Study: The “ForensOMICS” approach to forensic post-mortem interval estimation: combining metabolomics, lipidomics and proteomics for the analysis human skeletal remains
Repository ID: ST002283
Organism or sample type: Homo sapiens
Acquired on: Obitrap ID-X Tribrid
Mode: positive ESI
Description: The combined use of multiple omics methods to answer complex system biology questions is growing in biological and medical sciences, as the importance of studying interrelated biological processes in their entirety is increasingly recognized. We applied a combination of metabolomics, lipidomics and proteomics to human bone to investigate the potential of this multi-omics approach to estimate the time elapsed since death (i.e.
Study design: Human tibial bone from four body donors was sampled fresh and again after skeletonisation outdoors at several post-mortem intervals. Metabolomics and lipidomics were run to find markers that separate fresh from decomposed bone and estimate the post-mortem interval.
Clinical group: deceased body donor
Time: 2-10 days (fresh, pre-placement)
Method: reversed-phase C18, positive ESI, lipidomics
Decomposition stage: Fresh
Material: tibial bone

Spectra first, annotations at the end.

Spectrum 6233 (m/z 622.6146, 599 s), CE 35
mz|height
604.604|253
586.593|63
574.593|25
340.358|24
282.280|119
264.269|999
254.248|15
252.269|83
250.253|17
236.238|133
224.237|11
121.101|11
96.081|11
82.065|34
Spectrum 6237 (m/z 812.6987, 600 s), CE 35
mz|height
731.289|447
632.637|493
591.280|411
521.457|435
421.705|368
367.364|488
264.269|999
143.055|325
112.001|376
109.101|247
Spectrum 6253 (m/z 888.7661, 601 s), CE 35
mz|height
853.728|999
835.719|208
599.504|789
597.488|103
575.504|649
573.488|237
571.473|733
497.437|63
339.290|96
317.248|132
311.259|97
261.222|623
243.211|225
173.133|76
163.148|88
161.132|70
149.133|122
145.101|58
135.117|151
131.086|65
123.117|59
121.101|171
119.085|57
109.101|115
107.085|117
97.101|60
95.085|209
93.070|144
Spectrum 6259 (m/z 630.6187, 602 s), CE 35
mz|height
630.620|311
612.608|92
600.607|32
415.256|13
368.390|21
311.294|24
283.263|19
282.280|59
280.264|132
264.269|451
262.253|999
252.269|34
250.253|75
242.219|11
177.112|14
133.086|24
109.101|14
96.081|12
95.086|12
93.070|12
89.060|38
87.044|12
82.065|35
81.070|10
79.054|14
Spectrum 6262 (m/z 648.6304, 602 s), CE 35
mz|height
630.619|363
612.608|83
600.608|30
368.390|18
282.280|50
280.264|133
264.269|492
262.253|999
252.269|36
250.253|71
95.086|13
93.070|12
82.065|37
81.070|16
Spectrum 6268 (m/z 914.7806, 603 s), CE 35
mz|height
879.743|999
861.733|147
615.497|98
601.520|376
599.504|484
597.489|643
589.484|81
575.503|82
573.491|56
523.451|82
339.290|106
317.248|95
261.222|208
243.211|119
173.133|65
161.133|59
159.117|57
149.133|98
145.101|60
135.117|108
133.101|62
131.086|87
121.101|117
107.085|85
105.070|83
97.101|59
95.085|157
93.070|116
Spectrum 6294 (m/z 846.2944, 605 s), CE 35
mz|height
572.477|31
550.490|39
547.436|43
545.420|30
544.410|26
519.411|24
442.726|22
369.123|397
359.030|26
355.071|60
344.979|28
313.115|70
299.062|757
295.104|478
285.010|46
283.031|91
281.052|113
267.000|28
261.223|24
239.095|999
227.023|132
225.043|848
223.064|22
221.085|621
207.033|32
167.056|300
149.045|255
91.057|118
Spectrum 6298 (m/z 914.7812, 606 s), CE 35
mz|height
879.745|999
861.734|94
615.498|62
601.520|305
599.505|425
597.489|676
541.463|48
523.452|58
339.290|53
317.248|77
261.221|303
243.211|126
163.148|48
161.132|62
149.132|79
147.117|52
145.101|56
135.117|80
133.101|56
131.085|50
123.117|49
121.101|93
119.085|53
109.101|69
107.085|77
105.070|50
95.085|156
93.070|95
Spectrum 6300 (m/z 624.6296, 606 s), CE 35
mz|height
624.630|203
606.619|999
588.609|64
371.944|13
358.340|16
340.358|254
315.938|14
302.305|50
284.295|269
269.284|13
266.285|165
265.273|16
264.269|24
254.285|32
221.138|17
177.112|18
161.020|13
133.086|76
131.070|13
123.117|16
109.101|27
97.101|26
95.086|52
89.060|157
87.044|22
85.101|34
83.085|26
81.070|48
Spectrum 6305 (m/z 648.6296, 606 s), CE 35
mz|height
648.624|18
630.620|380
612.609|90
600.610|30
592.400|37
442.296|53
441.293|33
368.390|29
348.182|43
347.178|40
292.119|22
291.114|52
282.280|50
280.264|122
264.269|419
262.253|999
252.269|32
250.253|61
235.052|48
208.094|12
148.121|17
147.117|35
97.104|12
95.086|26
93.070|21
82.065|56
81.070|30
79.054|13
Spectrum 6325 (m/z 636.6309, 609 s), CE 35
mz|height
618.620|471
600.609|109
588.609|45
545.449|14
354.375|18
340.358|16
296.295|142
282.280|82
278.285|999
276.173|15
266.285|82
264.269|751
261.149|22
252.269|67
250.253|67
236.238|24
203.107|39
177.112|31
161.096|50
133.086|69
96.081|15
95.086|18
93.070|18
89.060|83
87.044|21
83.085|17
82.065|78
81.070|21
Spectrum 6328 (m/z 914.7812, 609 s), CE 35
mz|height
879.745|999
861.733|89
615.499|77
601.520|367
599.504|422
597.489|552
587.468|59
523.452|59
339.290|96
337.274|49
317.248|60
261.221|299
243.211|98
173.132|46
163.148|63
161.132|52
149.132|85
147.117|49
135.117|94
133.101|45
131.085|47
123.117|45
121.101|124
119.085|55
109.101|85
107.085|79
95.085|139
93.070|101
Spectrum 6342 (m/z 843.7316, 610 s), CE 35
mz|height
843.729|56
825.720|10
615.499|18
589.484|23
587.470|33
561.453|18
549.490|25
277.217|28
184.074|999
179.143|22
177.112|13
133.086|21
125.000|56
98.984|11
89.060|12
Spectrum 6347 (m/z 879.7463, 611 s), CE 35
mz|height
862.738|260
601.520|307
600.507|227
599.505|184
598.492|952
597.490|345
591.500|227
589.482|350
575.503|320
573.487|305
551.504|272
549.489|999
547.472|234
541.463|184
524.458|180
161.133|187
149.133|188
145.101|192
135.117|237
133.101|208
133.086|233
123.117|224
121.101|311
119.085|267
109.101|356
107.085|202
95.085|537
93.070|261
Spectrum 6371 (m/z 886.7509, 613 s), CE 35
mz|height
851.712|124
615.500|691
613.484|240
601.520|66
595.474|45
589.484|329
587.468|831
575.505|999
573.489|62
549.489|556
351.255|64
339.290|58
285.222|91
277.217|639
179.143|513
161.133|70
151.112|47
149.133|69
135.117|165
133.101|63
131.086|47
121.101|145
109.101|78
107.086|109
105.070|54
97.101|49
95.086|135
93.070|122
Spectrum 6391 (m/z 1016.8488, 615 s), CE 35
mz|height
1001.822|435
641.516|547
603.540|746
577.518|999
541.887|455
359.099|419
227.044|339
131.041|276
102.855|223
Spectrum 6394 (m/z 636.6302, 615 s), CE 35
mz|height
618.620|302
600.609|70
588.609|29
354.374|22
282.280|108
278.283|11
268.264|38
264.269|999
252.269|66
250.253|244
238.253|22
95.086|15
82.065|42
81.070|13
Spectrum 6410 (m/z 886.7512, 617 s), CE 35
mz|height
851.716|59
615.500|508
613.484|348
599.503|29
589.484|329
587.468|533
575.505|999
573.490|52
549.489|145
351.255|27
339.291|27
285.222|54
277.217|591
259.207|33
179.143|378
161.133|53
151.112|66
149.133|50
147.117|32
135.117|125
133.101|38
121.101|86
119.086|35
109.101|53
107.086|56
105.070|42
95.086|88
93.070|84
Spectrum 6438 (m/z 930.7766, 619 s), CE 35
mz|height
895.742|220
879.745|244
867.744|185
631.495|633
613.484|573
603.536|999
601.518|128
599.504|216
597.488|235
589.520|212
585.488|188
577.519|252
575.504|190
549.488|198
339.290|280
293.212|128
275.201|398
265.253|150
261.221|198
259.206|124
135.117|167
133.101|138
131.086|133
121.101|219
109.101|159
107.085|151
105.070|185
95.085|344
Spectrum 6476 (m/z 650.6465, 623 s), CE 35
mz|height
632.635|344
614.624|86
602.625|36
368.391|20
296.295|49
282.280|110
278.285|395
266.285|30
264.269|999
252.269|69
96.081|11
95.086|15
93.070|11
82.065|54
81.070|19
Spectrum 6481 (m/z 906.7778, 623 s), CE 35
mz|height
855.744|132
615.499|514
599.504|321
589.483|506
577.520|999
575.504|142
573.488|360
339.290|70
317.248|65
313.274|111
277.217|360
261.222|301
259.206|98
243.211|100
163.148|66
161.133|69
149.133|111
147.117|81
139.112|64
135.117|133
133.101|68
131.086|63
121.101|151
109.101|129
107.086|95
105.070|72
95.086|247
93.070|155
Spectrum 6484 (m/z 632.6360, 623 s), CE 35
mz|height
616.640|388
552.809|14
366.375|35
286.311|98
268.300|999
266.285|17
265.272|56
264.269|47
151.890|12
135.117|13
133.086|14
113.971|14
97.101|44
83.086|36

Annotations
6233 (622.6146): Level 3: Cer 18:1;O2/22:0 | C40H79NO3 | [M+H]+. Double-bond positions are not determined.
Annotated peaks: 604.604: C40H78NO2+ (loss of H2O) | 586.593: C40H76NO+ (loss of 2 H2O) | 282.280: C18H36NO+ | 264.269: C18H34N+ | 252.269: C17H34N+ | 236.238: C16H30N+
6237 (812.6987): Fragments are those of a hexosylceramide. Mass fits HexCer 18:1;O2/24:0, C48H93NO8, as [M+H]+. Double-bond positions are not determined.
Annotated peaks: 632.637: C42H82NO2+ | 521.457: C33H61O4+ | 264.269: C18H34N+ | 109.101: C8H13+
6253 (888.7661): Ion C55H102NO7+, likely [M+NH4]+ of C55H98O7; structure open. Class: Glycerolipids. Confidence 0.98.
Annotated peaks: 853.728: C55H97O6+ (loss of H2O + NH3) | 835.719: C55H95O5+ (loss of 2 H2O + NH3) | 599.504: C39H67O4+ | 575.504: C37H67O4+ | 573.488: C37H65O4+ | 571.473: C37H63O4+ | 497.437: C34H57O2+ | 339.290: C21H39O3+ | 317.248: C21H33O2+ | 311.259: C19H35O3+ | 261.222: C18H29O+ | 243.211: C18H27+ | 173.133: C13H17+ | 163.148: C12H19+ | 161.132: C12H17+ | 149.133: C11H17+ | 145.101: C11H13+ | 135.117: C10H15+ | 131.086: C10H11+ | 123.117: C9H15+ | 121.101: C9H13+ | 119.085: C9H11+ | 109.101: C8H13+ | 107.085: C8H11+ | 97.101: C7H13+ | 95.085: C7H11+ | 93.070: C7H9+
6259 (630.6187): The ion is C42H80NO2+.
Annotated peaks: 630.620: precursor | 612.608: C42H78NO+ (loss of H2O) | 282.280: C18H36NO+ | 280.264: C18H34NO+ | 264.269: C18H34N+ | 262.253: C18H32N+ | 250.253: C17H32N+
6262 (648.6304): ceramide; Cer 42:2;O2; C42H81NO3; [M+H]+.
Annotated peaks: 630.619: C42H80NO2+ (loss of H2O) | 612.608: C42H78NO+ (loss of 2 H2O) | 282.280: C18H36NO+ | 280.264: C18H34NO+ | 264.269: C18H34N+ | 262.253: C18H32N+ | 250.253: C17H32N+
6268 (914.7806): Ion C57H104NO7+, likely [M+NH4]+ of C57H100O7; structure open. Class: Glycerolipids.
Annotated peaks: 879.743: C57H99O6+ (loss of H2O + NH3) | 861.733: C57H97O5+ (loss of 2 H2O + NH3) | 615.497: C39H67O5+ | 601.520: C39H69O4+ | 599.504: C39H67O4+ | 597.489: C39H65O4+ | 589.484: C37H65O5+ | 575.503: C37H67O4+ | 523.451: C36H59O2+ | 339.290: C21H39O3+ | 317.248: C21H33O2+ | 261.222: C18H29O+ | 243.211: C18H27+ | 173.133: C13H17+ | 161.133: C12H17+ | 159.117: C12H15+ | 149.133: C11H17+ | 145.101: C11H13+ | 135.117: C10H15+ | 131.086: C10H11+ | 121.101: C9H13+ | 107.085: C8H11+ | 105.070: C8H9+ | 97.101: C7H13+ | 95.085: C7H11+ | 93.070: C7H9+
6294 (846.2944): Not annotated.
6298 (914.7812): Ion C57H104NO7+, likely [M+NH4]+ of C57H100O7; structure open. Class: Glycerolipids. Confidence 0.96.
Annotated peaks: 879.745: C57H99O6+ (loss of H2O + NH3) | 861.734: C57H97O5+ (loss of 2 H2O + NH3) | 615.498: C39H67O5+ | 601.520: C39H69O4+ | 599.505: C39H67O4+ | 597.489: C39H65O4+ | 541.463: C36H61O3+ | 523.452: C36H59O2+ | 339.290: C21H39O3+ | 317.248: C21H33O2+ | 261.221: C18H29O+ | 243.211: C18H27+ | 163.148: C12H19+ | 161.132: C12H17+ | 149.132: C11H17+ | 147.117: C11H15+ | 145.101: C11H13+ | 135.117: C10H15+ | 131.085: C10H11+ | 123.117: C9H15+ | 121.101: C9H13+ | 119.085: C9H11+ | 109.101: C8H13+ | 107.085: C8H11+ | 105.070: C8H9+ | 95.085: C7H11+ | 93.070: C7H9+
6300 (624.6296): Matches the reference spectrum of Cer 40:0;O2: C40H81NO3, ion [M+H]+.
Annotated peaks: 624.630: precursor | 606.619: C40H80NO2+ (loss of H2O) | 588.609: C40H78NO+ (loss of 2 H2O) | 340.358: C22H46NO+ | 302.305: C18H40NO2+ | 284.295: C18H38NO+ | 266.285: C18H36N+ | 254.285: C17H36N+ | 123.117: C9H15+ | 109.101: C8H13+ | 97.101: C7H13+ | 95.086: C7H11+
6305 (648.6296): ceramide; Cer 42:2;O2; C42H81NO3; [M+H]+. Sum composition; the individual chains are not resolved.
Annotated peaks: 648.624: precursor | 630.620: C42H80NO2+ (loss of H2O) | 612.609: C42H78NO+ (loss of 2 H2O) | 282.280: C18H36NO+ | 280.264: C18H34NO+ | 264.269: C18H34N+ | 262.253: C18H32N+ | 250.253: C17H32N+ | 82.065: C5H8N+
6325 (636.6309): Lipid: Cer 41:1;O2 (C41H81NO3, [M+H]+). Sum composition; the individual chains are not resolved.
Annotated peaks: 618.620: C41H80NO2+ (loss of H2O) | 600.609: C41H78NO+ (loss of 2 H2O) | 588.609: C40H78NO+ (loss of CH4O2) | 296.295: C19H38NO+ | 282.280: C18H36NO+ | 278.285: C19H36N+ | 266.285: C18H36N+ | 264.269: C18H34N+ | 252.269: C17H34N+ | 250.253: C17H32N+ | 161.096: C11H13O+ | 82.065: C5H8N+
6328 (914.7812): Ion C57H104NO7+, likely [M+NH4]+ of C57H100O7; structure open. Class: Glycerolipids.
Annotated peaks: 879.745: C57H99O6+ (loss of H2O + NH3) | 861.733: C57H97O5+ (loss of 2 H2O + NH3) | 615.499: C39H67O5+ | 601.520: C39H69O4+ | 599.504: C39H67O4+ | 597.489: C39H65O4+ | 587.468: C37H63O5+ | 523.452: C36H59O2+ | 339.290: C21H39O3+ | 337.274: C21H37O3+ | 317.248: C21H33O2+ | 261.221: C18H29O+ | 243.211: C18H27+ | 173.132: C13H17+ | 163.148: C12H19+ | 161.132: C12H17+ | 149.132: C11H17+ | 147.117: C11H15+ | 135.117: C10H15+ | 131.085: C10H11+ | 123.117: C9H15+ | 121.101: C9H13+ | 119.085: C9H11+ | 109.101: C8H13+ | 107.085: C8H11+ | 95.085: C7H11+ | 93.070: C7H9+
6342 (843.7316): Lipid SM 44:1;O2 (C49H99N2O6P, [M+H]+); chains and positions are not fixed.
Annotated peaks: 843.729: precursor | 184.074: C5H15NO4P+ | 125.000: C2H6O4P+
6347 (879.7463): Ion C57H99O6+, likely [M+H]+ of C57H98O6; structure open.
Annotated peaks: 862.738: C57H98O5+• | 601.520: C39H69O4+ | 599.505: C39H67O4+ | 597.490: C39H65O4+ | 591.500: C37H67O5+ | 589.482: C37H65O5+ | 575.503: C37H67O4+ | 573.487: C37H65O4+ | 551.504: C35H67O4+ | 549.489: C35H65O4+ | 547.472: C35H63O4+ | 541.463: C36H61O3+ | 524.458: C36H60O2+• | 161.133: C12H17+ | 149.133: C11H17+ | 145.101: C11H13+ | 135.117: C10H15+ | 123.117: C9H15+ | 121.101: C9H13+ | 119.085: C9H11+ | 109.101: C8H13+ | 107.085: C8H11+ | 95.085: C7H11+ | 93.070: C7H9+
6371 (886.7509): Best ion formula, uncertain: C55H100NO7+.
Annotated peaks: 851.712: C55H95O6+ (loss of H2O + NH3) | 615.500: C39H67O5+ | 613.484: C39H65O5+ | 601.520: C39H69O4+ | 589.484: C37H65O5+ | 587.468: C37H63O5+ | 575.505: C37H67O4+ | 573.489: C37H65O4+ | 549.489: C35H65O4+ | 351.255: C21H35O4+ | 339.290: C21H39O3+ | 285.222: C20H29O+ | 277.217: C18H29O2+ | 179.143: C12H19O+ | 161.133: C12H17+ | 151.112: C10H15O+ | 149.133: C11H17+ | 135.117: C10H15+ | 131.086: C10H11+ | 121.101: C9H13+ | 109.101: C8H13+ | 107.086: C8H11+ | 105.070: C8H9+ | 97.101: C7H13+ | 95.086: C7H11+ | 93.070: C7H9+
6391 (1016.8488): Unassigned.
6394 (636.6302): Level 3: Cer 18:1;O2/23:0 | C41H81NO3 | [M+H]+. Double-bond positions are not determined.
Annotated peaks: 618.620: C41H80NO2+ (loss of H2O) | 600.609: C41H78NO+ (loss of 2 H2O) | 282.280: C18H36NO+ | 264.269: C18H34N+ | 252.269: C17H34N+ | 250.253: C17H32N+ | 82.065: C5H8N+
6410 (886.7512): Best ion formula, uncertain: C55H100NO7+.
Annotated peaks: 851.716: C55H95O6+ (loss of H2O + NH3) | 615.500: C39H67O5+ | 613.484: C39H65O5+ | 589.484: C37H65O5+ | 587.468: C37H63O5+ | 575.505: C37H67O4+ | 573.490: C37H65O4+ | 549.489: C35H65O4+ | 285.222: C20H29O+ | 277.217: C18H29O2+ | 179.143: C12H19O+ | 161.133: C12H17+ | 151.112: C10H15O+ | 149.133: C11H17+ | 135.117: C10H15+ | 121.101: C9H13+ | 109.101: C8H13+ | 107.086: C8H11+ | 105.070: C8H9+ | 95.086: C7H11+ | 93.070: C7H9+
6438 (930.7766): Best ion formula, uncertain: C57H104NO8+.
Annotated peaks: 895.742: C57H99O7+ (loss of H2O + NH3) | 867.744: C56H99O6+ (loss of CH5NO2) | 631.495: C39H67O6+ | 613.484: C39H65O5+ | 603.536: C39H71O4+ | 601.518: C39H69O4+ | 599.504: C39H67O4+ | 597.488: C39H65O4+ | 589.520: C38H69O4+ | 585.488: C38H65O4+ | 577.519: C37H69O4+ | 575.504: C37H67O4+ | 549.488: C35H65O4+ | 339.290: C21H39O3+ | 293.212: C18H29O3+ | 275.201: C18H27O2+ | 265.253: C18H33O+ | 261.221: C18H29O+ | 259.206: C18H27O+ | 135.117: C10H15+ | 131.086: C10H11+ | 121.101: C9H13+ | 109.101: C8H13+ | 107.085: C8H11+ | 105.070: C8H9+ | 95.085: C7H11+
6476 (650.6465): Fragments are those of a ceramide. Mass fits Cer 42:1;O2, C42H83NO3, as [M+H]+.
Annotated peaks: 632.635: C42H82NO2+ (loss of H2O) | 614.624: C42H80NO+ (loss of 2 H2O) | 296.295: C19H38NO+ | 282.280: C18H36NO+ | 278.285: C19H36N+ | 264.269: C18H34N+ | 252.269: C17H34N+ | 82.065: C5H8N+
6481 (906.7778): Level 3: C55H100O8 | [M+NH4]+ | TG 52:3;O2 or isomer. Only the total of carbons and double bonds is known. Belongs to triacylglycerol.
Annotated peaks: 589.483: C37H65O5+ | 577.520: C37H69O4+ | 573.488: C37H65O4+ | 339.290: C21H39O3+ | 317.248: C21H33O2+ | 313.274: C19H37O3+ | 277.217: C18H29O2+ | 261.222: C18H29O+ | 243.211: C18H27+ | 149.133: C11H17+ | 139.112: C9H15O+ | 135.117: C10H15+ | 121.101: C9H13+ | 109.101: C8H13+ | 107.086: C8H11+
6484 (632.6360): The ion is C42H82NO2+. Class: Sphingolipids. This ion alone may not settle the call.
Annotated peaks: 286.311: C18H40NO+ | 268.300: C18H38N+ | 264.269: C18H34N+ | 97.101: C7H13+
